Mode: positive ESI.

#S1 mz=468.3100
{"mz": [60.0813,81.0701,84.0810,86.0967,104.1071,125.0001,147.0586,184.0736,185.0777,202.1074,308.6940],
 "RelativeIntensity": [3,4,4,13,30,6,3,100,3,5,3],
 "ion": ["","","C5H10N+","C5H12N+","C5H14NO+","C2H6O4P+","","C5H15NO4P+","","C9H16NO4+",""]}
ID: LPC 14:0, C22H46NO7P, [M+H]+; lysophosphatidylcholine by its class-specific fragments. The spectrum gives chain length, not branching or attachment site. Eluted at 3.8 min.

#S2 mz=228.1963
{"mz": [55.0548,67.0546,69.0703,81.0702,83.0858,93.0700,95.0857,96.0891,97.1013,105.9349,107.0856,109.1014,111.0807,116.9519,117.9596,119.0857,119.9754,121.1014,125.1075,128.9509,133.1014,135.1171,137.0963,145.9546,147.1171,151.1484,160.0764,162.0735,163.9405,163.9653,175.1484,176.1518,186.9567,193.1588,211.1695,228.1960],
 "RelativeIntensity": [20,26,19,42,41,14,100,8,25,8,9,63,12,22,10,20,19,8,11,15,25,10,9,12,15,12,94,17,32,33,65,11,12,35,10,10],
 "ion": ["C4H7+","C5H7+","C5H9+","C6H9+","C6H11+","C7H9+","C7H11+","","C7H13+","","C8H11+","C8H13+","C7H11O+","","","C9H11+","","C9H13+","","","C10H13+","C10H15+","","","C11H15+","C11H19+","","","","","C13H19+","","","C13H21O+","C13H23O2+","C13H26NO2+ (precursor)"]}
ID: Composition C13H26NO2+; not identified further. Confidence 0.99. Eluted at 3.8 min.

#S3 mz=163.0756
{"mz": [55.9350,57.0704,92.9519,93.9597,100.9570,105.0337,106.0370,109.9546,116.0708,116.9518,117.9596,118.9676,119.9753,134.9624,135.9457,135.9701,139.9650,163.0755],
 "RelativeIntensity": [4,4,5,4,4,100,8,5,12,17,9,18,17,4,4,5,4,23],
 "ion": ["","","","","","C7H5O+","","","","","","","","","","","","C10H11O2+ (precursor)"]}
ID: Composition C10H11O2+; not identified further. Confidence 0.97. Eluted at 3.8 min.
Candidates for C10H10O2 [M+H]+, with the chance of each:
  Benzoylacetone, CC(=O)CC(=O)c1ccccc1 (34%)
  Allyl benzoate, C=CCOC(=O)c1ccccc1 (18%)
  other (48%)

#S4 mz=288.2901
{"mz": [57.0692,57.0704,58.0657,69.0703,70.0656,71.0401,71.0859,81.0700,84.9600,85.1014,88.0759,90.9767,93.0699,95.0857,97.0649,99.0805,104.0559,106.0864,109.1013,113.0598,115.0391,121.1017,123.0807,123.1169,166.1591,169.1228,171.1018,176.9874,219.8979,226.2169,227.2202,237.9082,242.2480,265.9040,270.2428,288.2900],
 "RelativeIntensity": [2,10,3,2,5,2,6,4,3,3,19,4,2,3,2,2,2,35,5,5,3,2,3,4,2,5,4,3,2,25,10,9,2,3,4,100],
 "ion": ["C4H9+","C4H9+","C3H8N+","C5H9+","C4H8N+","","C5H11+","C6H9+","","C6H13+","C4H10NO+","","C7H9+","C7H11+","C6H9O+","C6H11O+","","C4H12NO2+","C8H13+","","","C9H13+","","C9H15+","","","","","","C14H28NO+","","","C15H32NO+","","","C17H38NO2+ (precursor)"]}
ID: Composition C17H38NO2+; not identified further. Confidence 0.92. Eluted at 3.9 min.
Candidates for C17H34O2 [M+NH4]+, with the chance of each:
  Methyl hexadecanoate, CCCCCCCCCCCCCCCC(=O)OC (30%)
  FA 17:0, CCCCCCCCCCCCCCCCC(=O)O (18%)
  other (52%)

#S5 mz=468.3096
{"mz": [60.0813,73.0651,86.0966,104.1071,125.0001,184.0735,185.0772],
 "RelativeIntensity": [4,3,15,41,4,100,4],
 "ion": ["","","C5H12N+","C5H14NO+","C2H6O4P+","C5H15NO4P+",""]}
ID: Fragments are those of a lysophosphatidylcholine. Mass fits LPC 14:0, C22H46NO7P, as [M+H]+. The spectrum gives chain length, not branching or attachment site. Eluted at 3.9 min.

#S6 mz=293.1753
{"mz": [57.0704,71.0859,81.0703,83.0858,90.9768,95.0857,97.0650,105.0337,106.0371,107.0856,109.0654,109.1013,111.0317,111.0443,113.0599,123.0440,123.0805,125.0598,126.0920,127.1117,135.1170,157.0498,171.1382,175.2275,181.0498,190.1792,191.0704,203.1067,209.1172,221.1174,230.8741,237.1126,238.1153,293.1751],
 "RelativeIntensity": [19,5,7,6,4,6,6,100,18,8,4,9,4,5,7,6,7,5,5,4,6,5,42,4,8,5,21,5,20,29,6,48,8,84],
 "ion": ["C4H9+","C5H11+","C6H9+","C6H11+","","C7H11+","C6H9O+","C7H5O+","","C8H11+","C7H9O+","C8H13+","","C6H7O2+","C6H9O2+","C7H7O2+","C8H11O+","C7H9O2+","","","C10H15+","C7H9O4+","C10H19O2+","","C9H9O4+","","C11H11O3+","C13H15O2+","C12H17O3+","C13H17O3+","","C13H17O4+","","C17H25O4+ (precursor)"]}
ID: C17H25O4+; most likely C17H24O4 as [M+H]+. No structure assigned. Confidence 0.92. Eluted at 4.0 min.

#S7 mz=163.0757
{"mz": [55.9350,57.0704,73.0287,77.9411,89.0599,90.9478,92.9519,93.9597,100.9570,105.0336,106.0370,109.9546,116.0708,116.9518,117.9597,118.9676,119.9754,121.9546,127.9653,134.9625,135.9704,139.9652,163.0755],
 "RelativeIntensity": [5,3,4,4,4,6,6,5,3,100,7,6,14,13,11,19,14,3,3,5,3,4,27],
 "ion": ["","","","","","","","","","C7H5O+","","","","","","","","","","","","","C10H11O2+ (precursor)"]}
ID: Composition C10H11O2+; not identified further. Possibly formed in the source. Confidence 0.97. Eluted at 4.0 min.

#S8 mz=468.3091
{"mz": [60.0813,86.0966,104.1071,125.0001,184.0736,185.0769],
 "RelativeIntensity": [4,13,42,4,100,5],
 "ion": ["","C5H12N+","C5H14NO+","C2H6O4P+","C5H15NO4P+",""]}
ID: Lipid: LPC 14:0 (C22H46NO7P, [M+H]+). The spectrum gives chain length, not branching or attachment site. Eluted at 4.1 min.

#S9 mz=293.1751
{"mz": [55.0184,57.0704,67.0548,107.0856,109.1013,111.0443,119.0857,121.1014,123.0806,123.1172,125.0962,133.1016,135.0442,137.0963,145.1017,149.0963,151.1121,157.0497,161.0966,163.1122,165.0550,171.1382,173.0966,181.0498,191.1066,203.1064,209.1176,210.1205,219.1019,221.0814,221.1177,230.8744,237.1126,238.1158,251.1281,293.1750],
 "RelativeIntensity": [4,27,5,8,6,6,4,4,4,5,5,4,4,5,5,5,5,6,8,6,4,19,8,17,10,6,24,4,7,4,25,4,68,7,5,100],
 "ion": ["C3H3O+","C4H9+","C5H7+","C8H11+","C8H13+","C6H7O2+","C9H11+","C9H13+","C8H11O+","C9H15+","C8H13O+","C10H13+","C8H7O2+","C9H13O+","C11H13+","C10H13O+","C10H15O+","C7H9O4+","C11H13O+","C11H15O+","C9H9O3+","C10H19O2+","C12H13O+","C9H9O4+","C12H15O2+","C13H15O2+","C12H17O3+","","C13H15O3+","C12H13O4+","C13H17O3+","","C13H17O4+","","C14H19O4+","C17H25O4+ (precursor)"]}
ID: Composition C17H25O4+; not identified further. Confidence 1.00. Eluted at 4.2 min.

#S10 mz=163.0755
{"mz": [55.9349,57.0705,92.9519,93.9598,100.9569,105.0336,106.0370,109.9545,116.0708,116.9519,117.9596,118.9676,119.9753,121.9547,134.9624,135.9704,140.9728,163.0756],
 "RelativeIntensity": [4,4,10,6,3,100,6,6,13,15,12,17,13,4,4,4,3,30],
 "ion": ["","","","","","C7H5O+","","","","","","","","","","","","C10H11O2+ (precursor)"]}
ID: Composition C10H11O2+; not identified further. Confidence 0.97. Eluted at 4.2 min.
Candidates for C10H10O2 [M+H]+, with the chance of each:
  Benzoylacetone, CC(=O)CC(=O)c1ccccc1 (34%)
  Allyl benzoate, C=CCOC(=O)c1ccccc1 (18%)
  other (48%)

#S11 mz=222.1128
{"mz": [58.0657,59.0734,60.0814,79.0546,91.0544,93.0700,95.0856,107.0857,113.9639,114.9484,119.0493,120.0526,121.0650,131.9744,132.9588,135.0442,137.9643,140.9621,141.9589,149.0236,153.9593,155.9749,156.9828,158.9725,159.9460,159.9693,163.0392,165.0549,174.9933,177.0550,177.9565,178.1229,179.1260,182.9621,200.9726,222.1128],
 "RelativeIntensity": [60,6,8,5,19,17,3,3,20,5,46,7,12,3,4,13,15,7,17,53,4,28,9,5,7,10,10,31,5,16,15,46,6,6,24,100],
 "ion": ["C3H8N+","","C3H10N+","C6H7+","C7H7+","C7H9+","C7H11+","C8H11+","","","C8H7O+","","C8H9O+","","","C8H7O2+","","","","C8H5O3+","","","","","","","C9H7O3+","C9H9O3+","","C10H9O3+","","C11H16NO+","","","","C12H16NO3+ (precursor)"]}
ID: Composition C12H16NO3+; not identified further. Confidence 1.00. Eluted at 4.2 min.
Candidates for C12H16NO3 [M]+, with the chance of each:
  C[N+](C)(C)CC(=O)c1ccc(C(=O)O)cc1 (in silico) (10%)
  [2-(1,3-benzodioxol-5-yl)-2-oxoethyl]-trimethylazanium, C[N+](C)(C)CC(=O)c1ccc2c(c1)OCO2 (3%)
  other (87%)

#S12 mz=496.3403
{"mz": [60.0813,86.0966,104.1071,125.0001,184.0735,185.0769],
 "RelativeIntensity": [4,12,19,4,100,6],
 "ion": ["","C5H12N+","C5H14NO+","C2H6O4P+","C5H15NO4P+",""]}
ID: LPC 16:0, C24H50NO7P, [M+H]+; lysophosphatidylcholine by its class-specific fragments. Eluted at 4.3 min.

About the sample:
Source: Mus musculus
MS platform: Q Exactive
Preparation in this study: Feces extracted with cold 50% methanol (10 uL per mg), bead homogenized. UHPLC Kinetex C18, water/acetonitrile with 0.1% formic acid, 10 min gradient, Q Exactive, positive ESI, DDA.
Method: C18 positive mode DDA Q Exactive
Study: Maternal Infant Mouse Antibiotics
MassIVE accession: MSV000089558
